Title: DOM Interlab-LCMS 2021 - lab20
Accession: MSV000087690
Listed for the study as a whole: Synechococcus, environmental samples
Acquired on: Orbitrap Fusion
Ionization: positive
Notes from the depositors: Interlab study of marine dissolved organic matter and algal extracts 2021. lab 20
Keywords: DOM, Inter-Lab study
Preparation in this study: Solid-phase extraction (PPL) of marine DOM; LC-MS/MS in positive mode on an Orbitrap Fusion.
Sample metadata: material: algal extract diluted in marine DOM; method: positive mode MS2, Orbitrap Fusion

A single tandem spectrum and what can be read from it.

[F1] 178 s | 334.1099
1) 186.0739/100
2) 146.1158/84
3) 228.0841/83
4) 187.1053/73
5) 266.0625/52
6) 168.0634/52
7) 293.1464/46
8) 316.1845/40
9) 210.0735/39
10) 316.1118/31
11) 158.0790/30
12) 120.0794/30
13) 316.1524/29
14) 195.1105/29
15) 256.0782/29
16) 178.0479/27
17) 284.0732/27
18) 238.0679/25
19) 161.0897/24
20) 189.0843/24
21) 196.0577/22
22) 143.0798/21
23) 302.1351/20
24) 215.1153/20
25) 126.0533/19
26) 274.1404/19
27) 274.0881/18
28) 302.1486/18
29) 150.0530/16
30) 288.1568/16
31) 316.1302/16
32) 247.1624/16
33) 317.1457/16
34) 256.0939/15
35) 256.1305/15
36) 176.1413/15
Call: Composition C13H20NO9+; not identified further.
